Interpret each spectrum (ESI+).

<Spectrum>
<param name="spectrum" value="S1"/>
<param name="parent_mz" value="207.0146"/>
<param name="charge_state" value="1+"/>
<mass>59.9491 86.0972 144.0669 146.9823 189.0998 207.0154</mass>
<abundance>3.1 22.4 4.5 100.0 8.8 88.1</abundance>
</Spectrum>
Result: No annotation. Eluted at 1.3 min.

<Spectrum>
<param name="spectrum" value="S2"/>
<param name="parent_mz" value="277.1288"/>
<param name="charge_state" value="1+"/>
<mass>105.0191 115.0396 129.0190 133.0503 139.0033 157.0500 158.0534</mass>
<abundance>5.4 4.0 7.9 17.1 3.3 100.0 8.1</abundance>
<annotation>"C3H5O4+" "C5H7O3+" "C5H5O4+" "C5H9O4+" "" "C7H9O4+" ""</annotation>
</Spectrum>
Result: C12H20O7, seen as [M+H]+. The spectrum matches Triethyl citrate, CCOC(=O)CC(O)(CC(=O)OCC)C(=O)OCC (MSI level 2). Eluted at 0.8 min.

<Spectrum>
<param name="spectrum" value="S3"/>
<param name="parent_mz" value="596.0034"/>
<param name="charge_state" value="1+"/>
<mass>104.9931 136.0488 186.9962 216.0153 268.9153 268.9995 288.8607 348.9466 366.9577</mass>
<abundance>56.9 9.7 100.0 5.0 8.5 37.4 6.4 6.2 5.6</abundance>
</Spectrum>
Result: Unassigned. Eluted at 1.2 min.

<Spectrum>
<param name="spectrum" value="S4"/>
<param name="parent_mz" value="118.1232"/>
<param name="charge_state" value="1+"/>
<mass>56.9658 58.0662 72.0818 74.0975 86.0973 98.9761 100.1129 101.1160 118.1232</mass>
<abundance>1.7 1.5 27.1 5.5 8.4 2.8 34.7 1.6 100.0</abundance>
<annotation>"" "C3H8N+ (loss of C3H8O)" "C4H10N+ (loss of C2H6O)" "C4H12N+ (loss of C2H4O)" "C5H12N+ (loss of CH4O)" "" "C6H14N+ (loss of H2O)" "" "C6H16NO+ precursor"</annotation>
</Spectrum>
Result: N,N-Diethylethanolamine, CCN(CC)CCO; C6H15NO, [M+H]+. No standard was run. Estimated probability 0.98. Eluted at 0.7 min.
Ranked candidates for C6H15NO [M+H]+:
- N,N-Diethylethanolamine, CCN(CC)CCO (0.98)
- something else (0.02)

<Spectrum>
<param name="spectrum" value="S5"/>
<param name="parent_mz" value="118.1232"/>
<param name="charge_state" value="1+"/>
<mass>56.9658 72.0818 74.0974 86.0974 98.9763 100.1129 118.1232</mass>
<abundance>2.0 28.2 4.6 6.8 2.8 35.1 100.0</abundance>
<annotation>"" "C4H10N+ (loss of C2H6O)" "C4H12N+ (loss of C2H4O)" "C5H12N+ (loss of CH4O)" "" "C6H14N+ (loss of H2O)" "C6H16NO+ precursor"</annotation>
</Spectrum>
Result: N,N-Diethylethanolamine, CCN(CC)CCO; C6H15NO, [M+H]+. No standard was run. Likely class: Organonitrogen compounds. Estimated probability 0.98. Eluted at 0.2 min.
Ranked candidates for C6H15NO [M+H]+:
- N,N-Diethylethanolamine, CCN(CC)CCO (0.98)
- something else (0.02)

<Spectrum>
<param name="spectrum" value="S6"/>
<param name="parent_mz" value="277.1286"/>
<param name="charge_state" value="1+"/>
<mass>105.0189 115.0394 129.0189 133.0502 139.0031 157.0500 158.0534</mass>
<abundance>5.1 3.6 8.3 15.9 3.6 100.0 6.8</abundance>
<annotation>"C3H5O4+" "C5H7O3+" "C5H5O4+" "C5H9O4+" "" "C7H9O4+" ""</annotation>
</Spectrum>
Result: Putatively Triethyl citrate (C12H20O7, [M+H]+): C(C(=O)OCC)C(O)(CC(=O)OCC)C(=O)OCC. Eluted at 1.1 min.

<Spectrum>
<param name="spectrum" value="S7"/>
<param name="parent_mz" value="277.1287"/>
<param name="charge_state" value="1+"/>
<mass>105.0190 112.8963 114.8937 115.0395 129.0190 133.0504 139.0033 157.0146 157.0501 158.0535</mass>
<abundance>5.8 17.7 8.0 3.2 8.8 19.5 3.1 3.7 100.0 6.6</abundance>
<annotation>"C3H5O4+" "" "" "C5H7O3+" "C5H5O4+" "C5H9O4+" "" "" "C7H9O4+" ""</annotation>
</Spectrum>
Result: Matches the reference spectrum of Triethyl citrate. Formula C12H20O7, ion [M+H]+, structure CCOC(=O)CC(O)(CC(=O)OCC)C(=O)OCC. Eluted at 1.3 min.

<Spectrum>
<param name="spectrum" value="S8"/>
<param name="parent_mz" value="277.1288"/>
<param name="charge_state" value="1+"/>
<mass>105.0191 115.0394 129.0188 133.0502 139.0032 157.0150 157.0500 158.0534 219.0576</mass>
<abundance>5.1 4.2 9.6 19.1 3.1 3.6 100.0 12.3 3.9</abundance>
<annotation>"C3H5O4+" "C5H7O3+" "C5H5O4+" "C5H9O4+" "" "" "C7H9O4+" "" ""</annotation>
</Spectrum>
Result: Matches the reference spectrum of Triethyl citrate. Formula C12H20O7, ion [M+H]+, structure C(C)OC(=O)C(O)(CC(=O)OCC)CC(=O)OCC. Eluted at 0.6 min.

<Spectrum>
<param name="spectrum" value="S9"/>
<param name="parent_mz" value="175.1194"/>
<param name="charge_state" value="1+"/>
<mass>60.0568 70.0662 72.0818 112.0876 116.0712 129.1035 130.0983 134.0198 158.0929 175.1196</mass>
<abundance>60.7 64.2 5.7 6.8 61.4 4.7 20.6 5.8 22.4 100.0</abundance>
<annotation>"" "C4H8N+" "C4H10N+" "C5H10N3+ (loss of CH5NO2)" "C5H10NO2+ (loss of CH5N3)" "" "C5H12N3O+ (loss of CH3NO)" "" "C6H12N3O2+ (loss of NH3)" "C6H15N4O2+ precursor"</annotation>
</Spectrum>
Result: Putatively Arginine (C6H14N4O2, [M+H]+): N=C(N)NCCCC(N)C(=O)O. Eluted at 1.3 min.

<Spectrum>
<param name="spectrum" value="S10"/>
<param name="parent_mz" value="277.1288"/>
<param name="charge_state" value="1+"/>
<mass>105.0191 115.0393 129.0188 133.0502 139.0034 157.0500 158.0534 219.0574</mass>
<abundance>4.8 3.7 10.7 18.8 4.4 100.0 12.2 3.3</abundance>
<annotation>"C3H5O4+" "C5H7O3+" "C5H5O4+" "C5H9O4+" "" "C7H9O4+" "" ""</annotation>
</Spectrum>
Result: [M+H]+, C12H20O7, CCOC(=O)CC(O)(CC(=O)OCC)C(=O)OCC, Triethyl citrate [level 2]. Eluted at 0.8 min.

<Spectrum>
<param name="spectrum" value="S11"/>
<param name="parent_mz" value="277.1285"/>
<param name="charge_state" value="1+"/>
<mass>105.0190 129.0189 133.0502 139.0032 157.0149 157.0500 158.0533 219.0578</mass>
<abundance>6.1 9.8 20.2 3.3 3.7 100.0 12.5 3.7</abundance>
<annotation>"C3H5O4+" "C5H5O4+" "C5H9O4+" "" "" "C7H9O4+" "" ""</annotation>
</Spectrum>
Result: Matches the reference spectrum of Triethyl citrate. Formula C12H20O7, ion [M+H]+, structure O(CC)C(=O)C(O)(CC(=O)OCC)CC(=O)OCC. Eluted at 1.4 min.

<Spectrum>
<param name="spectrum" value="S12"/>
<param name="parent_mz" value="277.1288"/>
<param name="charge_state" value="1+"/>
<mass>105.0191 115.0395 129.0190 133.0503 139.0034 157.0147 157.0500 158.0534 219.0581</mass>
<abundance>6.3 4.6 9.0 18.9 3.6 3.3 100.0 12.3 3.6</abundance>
<annotation>"C3H5O4+" "C5H7O3+" "C5H5O4+" "C5H9O4+" "" "" "C7H9O4+" "" ""</annotation>
</Spectrum>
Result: Neutral formula C12H20O7 ([M+H]+); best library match Triethyl citrate, SMILES CCOC(=O)CC(O)(CC(=O)OCC)C(=O)OCC. Eluted at 0.2 min.

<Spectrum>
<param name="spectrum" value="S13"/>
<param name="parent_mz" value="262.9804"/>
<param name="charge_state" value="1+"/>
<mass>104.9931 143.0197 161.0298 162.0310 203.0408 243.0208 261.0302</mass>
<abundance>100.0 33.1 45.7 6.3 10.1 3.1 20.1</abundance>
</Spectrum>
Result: No confident match or formula. Eluted at 1.4 min.

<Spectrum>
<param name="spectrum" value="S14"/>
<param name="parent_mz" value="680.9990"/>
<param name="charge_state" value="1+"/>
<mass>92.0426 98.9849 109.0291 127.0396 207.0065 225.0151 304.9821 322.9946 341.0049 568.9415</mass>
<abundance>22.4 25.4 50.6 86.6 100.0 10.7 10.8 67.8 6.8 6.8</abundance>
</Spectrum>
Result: Not annotated. Eluted at 1.1 min.

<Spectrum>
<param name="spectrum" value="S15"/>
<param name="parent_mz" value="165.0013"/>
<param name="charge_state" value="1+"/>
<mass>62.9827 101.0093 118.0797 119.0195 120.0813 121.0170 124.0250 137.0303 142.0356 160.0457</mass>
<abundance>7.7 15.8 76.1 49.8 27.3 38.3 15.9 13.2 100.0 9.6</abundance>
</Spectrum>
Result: Unassigned. Eluted at 1.4 min.

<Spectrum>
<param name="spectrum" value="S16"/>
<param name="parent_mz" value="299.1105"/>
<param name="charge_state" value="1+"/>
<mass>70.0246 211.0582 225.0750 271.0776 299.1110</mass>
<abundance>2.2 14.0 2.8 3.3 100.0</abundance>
<annotation>"" "C8H12NaO5+ (loss of C4H8O2)" "C9H14NaO5+ (loss of C3H6O2)" "" "C12H20NaO7+ precursor"</annotation>
</Spectrum>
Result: Triethyl citrate, CCOC(=O)CC(O)(CC(=O)OCC)C(=O)OCC or a close isomer (C12H20O7, [M+Na]+). Estimated probability 0.96. Eluted at 0.8 min.
Ranked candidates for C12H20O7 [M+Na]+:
- Triethyl citrate, CCOC(=O)CC(O)(CC(=O)OCC)C(=O)OCC (0.46)
- something else (0.54)

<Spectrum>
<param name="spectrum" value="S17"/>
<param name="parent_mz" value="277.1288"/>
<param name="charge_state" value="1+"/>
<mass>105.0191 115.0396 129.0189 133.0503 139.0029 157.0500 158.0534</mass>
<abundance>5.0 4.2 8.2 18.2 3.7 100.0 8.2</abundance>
<annotation>"C3H5O4+" "C5H7O3+" "C5H5O4+" "C5H9O4+" "" "C7H9O4+" ""</annotation>
</Spectrum>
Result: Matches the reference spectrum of Triethyl citrate. Formula C12H20O7, ion [M+H]+, structure C(=O)(OCC)C(O)(CC(=O)OCC)CC(=O)OCC. Eluted at 0.2 min.

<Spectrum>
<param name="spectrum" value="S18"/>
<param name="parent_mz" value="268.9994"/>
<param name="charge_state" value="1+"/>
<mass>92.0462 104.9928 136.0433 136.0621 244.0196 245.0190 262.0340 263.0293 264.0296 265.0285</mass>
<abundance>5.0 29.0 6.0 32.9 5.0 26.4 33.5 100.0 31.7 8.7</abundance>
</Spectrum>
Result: Not annotated. Eluted at 1.4 min.

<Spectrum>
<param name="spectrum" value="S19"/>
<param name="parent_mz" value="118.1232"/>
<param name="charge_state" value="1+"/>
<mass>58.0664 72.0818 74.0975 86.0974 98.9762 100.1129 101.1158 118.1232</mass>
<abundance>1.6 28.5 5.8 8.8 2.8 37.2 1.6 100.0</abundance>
<annotation>"C3H8N+ (loss of C3H8O)" "C4H10N+ (loss of C2H6O)" "C4H12N+ (loss of C2H4O)" "C5H12N+ (loss of CH4O)" "" "C6H14N+ (loss of H2O)" "" "C6H16NO+ precursor"</annotation>
</Spectrum>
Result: N,N-Diethylethanolamine, CCN(CC)CCO; C6H15NO, [M+H]+. No standard was run. Estimated probability 0.98. Eluted at 0.4 min.
Ranked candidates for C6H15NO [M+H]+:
- N,N-Diethylethanolamine, CCN(CC)CCO (0.98)
- something else (0.02)

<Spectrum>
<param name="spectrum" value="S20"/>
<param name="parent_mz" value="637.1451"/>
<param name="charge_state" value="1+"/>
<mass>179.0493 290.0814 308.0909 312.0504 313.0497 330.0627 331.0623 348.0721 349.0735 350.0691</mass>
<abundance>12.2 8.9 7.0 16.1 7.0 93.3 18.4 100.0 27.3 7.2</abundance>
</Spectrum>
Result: No annotation. Eluted at 1.4 min.

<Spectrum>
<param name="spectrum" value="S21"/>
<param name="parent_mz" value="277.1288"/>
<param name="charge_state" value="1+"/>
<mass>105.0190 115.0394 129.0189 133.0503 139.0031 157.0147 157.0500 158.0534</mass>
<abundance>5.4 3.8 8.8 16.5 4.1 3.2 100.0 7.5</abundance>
<annotation>"C3H5O4+" "C5H7O3+" "C5H5O4+" "C5H9O4+" "" "" "C7H9O4+" ""</annotation>
</Spectrum>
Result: Triethyl citrate, C12H20O7, [M+H]+, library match (level 2). SMILES CCOC(=O)CC(O)(CC(=O)OCC)C(=O)OCC. Eluted at 0.6 min.

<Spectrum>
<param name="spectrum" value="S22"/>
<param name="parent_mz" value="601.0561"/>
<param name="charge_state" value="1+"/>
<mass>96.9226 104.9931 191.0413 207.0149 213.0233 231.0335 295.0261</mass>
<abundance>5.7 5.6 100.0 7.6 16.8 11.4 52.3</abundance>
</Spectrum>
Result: Unknown. Eluted at 1.3 min.

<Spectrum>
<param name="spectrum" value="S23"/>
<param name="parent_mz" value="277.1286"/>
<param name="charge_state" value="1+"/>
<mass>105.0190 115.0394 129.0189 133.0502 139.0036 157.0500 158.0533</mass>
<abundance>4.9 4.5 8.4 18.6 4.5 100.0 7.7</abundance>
<annotation>"C3H5O4+" "C5H7O3+" "C5H5O4+" "C5H9O4+" "" "C7H9O4+" ""</annotation>
</Spectrum>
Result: Level 2: Triethyl citrate | C12H20O7 | [M+H]+ | CCOC(=O)CC(O)(CC(=O)OCC)C(=O)OCC. Eluted at 0.0 min.

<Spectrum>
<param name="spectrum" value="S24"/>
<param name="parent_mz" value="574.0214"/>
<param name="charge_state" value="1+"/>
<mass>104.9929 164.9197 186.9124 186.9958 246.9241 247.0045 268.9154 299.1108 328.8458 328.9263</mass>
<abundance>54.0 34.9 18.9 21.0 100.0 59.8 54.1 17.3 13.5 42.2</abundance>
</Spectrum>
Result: No annotation. Eluted at 1.2 min.

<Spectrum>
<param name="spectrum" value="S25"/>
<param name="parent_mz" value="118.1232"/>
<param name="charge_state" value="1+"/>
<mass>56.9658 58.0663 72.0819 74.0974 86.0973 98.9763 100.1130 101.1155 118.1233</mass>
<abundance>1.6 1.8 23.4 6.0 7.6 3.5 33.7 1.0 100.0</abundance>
<annotation>"" "C3H8N+ (loss of C3H8O)" "C4H10N+ (loss of C2H6O)" "C4H12N+ (loss of C2H4O)" "C5H12N+ (loss of CH4O)" "" "C6H14N+ (loss of H2O)" "" "C6H16NO+ precursor"</annotation>
</Spectrum>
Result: N,N-Diethylethanolamine, CCN(CC)CCO; C6H15NO, [M+H]+. No standard was run. Estimated probability 0.98. Eluted at 1.1 min.
Ranked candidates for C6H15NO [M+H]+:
- N,N-Diethylethanolamine, CCN(CC)CCO (0.98)
- something else (0.02)

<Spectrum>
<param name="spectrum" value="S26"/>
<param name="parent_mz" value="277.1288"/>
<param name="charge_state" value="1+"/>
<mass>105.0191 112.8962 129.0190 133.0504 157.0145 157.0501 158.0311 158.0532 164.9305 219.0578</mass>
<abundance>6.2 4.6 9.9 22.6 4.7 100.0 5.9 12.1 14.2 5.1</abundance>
<annotation>"C3H5O4+" "" "C5H5O4+" "C5H9O4+" "" "C7H9O4+" "" "" "" ""</annotation>
</Spectrum>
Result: Level 2: Triethyl citrate | C12H20O7 | [M+H]+ | CCOC(=O)CC(O)(CC(=O)OCC)C(=O)OCC. Eluted at 1.2 min.

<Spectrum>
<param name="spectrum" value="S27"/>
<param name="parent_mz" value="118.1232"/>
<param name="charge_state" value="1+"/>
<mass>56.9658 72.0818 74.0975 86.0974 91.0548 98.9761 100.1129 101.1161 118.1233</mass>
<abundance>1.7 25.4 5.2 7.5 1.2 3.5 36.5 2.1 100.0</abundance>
<annotation>"" "C4H10N+ (loss of C2H6O)" "C4H12N+ (loss of C2H4O)" "C5H12N+ (loss of CH4O)" "" "" "C6H14N+ (loss of H2O)" "" "C6H16NO+ precursor"</annotation>
</Spectrum>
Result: N,N-Diethylethanolamine, CCN(CC)CCO; C6H15NO, [M+H]+. No standard was run. Estimated probability 0.97. Eluted at 0.9 min.
Ranked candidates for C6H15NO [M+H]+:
- N,N-Diethylethanolamine, CCN(CC)CCO (0.97)
- something else (0.03)

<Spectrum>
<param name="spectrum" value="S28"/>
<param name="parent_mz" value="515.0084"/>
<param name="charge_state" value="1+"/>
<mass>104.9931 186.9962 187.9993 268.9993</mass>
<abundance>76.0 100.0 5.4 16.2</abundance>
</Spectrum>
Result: No annotation. Eluted at 1.3 min.

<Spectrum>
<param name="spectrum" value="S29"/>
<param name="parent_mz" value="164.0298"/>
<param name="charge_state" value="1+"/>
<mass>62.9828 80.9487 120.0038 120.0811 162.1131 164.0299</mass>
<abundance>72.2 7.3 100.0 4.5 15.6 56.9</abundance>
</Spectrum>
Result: Unassigned. Eluted at 1.3 min.

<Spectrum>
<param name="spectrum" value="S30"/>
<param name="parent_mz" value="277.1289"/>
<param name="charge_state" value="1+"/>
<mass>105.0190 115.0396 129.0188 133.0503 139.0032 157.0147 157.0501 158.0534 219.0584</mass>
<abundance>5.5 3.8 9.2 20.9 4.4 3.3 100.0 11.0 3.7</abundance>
<annotation>"C3H5O4+" "C5H7O3+" "C5H5O4+" "C5H9O4+" "" "" "C7H9O4+" "" ""</annotation>
</Spectrum>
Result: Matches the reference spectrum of Triethyl citrate. Formula C12H20O7, ion [M+H]+, structure CCOC(=O)CC(O)(CC(=O)OCC)C(=O)OCC. Eluted at 1.0 min.

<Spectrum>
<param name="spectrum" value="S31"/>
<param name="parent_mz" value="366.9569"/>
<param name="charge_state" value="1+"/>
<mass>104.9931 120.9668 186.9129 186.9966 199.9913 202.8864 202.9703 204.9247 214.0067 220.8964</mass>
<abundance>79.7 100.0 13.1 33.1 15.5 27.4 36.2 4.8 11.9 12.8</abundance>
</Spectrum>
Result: No annotation. Eluted at 1.2 min.

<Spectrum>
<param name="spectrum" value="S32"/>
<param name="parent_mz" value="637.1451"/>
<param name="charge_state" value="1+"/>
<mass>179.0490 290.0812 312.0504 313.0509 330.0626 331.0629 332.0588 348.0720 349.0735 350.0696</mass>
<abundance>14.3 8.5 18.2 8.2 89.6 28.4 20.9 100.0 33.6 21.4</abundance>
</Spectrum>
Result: Not annotated. Eluted at 1.4 min.

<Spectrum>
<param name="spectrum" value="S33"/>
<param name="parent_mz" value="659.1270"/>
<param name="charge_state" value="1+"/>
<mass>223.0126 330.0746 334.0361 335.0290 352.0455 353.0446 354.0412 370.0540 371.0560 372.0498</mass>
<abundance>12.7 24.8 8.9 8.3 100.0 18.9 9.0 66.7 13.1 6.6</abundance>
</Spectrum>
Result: No annotation. Eluted at 1.4 min.

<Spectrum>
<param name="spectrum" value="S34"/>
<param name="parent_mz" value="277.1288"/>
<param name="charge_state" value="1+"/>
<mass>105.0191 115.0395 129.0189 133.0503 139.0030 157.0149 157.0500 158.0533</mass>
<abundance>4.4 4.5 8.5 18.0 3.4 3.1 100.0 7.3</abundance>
<annotation>"C3H5O4+" "C5H7O3+" "C5H5O4+" "C5H9O4+" "" "" "C7H9O4+" ""</annotation>
</Spectrum>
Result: Level 2: Triethyl citrate | C12H20O7 | [M+H]+ | CCOC(=O)CC(O)(CC(=O)OCC)C(=O)OCC. Eluted at 1.0 min.

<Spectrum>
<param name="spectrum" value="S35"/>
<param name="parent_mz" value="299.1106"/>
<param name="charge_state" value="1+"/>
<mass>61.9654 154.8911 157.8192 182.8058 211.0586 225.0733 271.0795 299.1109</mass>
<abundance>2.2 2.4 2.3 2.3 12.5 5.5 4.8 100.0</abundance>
<annotation>"" "" "" "" "C8H12NaO5+ (loss of C4H8O2)" "C9H14NaO5+ (loss of C3H6O2)" "C10H16NaO7+ (loss of C2H4)" "C12H20NaO7+ precursor"</annotation>
</Spectrum>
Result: Triethyl citrate, CCOC(=O)CC(O)(CC(=O)OCC)C(=O)OCC or a close isomer (C12H20O7, [M+Na]+). Estimated probability 0.93. Eluted at 1.0 min.
Ranked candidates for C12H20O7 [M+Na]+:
- Triethyl citrate, CCOC(=O)CC(O)(CC(=O)OCC)C(=O)OCC (0.45)
- something else (0.55)

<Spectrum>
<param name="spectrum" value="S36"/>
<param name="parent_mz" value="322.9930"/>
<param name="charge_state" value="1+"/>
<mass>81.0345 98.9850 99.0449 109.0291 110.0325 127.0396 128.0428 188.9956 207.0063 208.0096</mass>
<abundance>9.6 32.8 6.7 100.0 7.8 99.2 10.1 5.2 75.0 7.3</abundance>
<annotation>"C5H5O+" "H4O4P+" "C5H7O2+" "C6H5O2+" "" "C6H7O3+" "" "" "" ""</annotation>
</Spectrum>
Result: The ion is C6H13O11P2+. Estimated probability 1.00. Eluted at 1.1 min.

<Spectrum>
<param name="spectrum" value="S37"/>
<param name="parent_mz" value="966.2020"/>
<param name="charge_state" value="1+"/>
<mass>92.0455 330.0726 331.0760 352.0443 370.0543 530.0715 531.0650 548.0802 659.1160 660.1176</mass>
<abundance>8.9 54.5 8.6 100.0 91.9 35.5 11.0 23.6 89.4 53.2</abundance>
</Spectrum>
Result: Unknown. Eluted at 1.4 min.

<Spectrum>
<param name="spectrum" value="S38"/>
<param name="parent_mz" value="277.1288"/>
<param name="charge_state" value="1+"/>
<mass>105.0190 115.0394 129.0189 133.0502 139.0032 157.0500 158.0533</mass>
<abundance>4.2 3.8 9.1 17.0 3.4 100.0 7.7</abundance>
<annotation>"C3H5O4+" "C5H7O3+" "C5H5O4+" "C5H9O4+" "" "C7H9O4+" ""</annotation>
</Spectrum>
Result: Triethyl citrate, C12H20O7, [M+H]+, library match (level 2). SMILES CCOC(=O)CC(O)(CC(=O)OCC)C(=O)OCC. Eluted at 0.4 min.

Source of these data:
Sample origin: Homo sapiens
Instrument: Q Exactive
Material: cultured cells
Project: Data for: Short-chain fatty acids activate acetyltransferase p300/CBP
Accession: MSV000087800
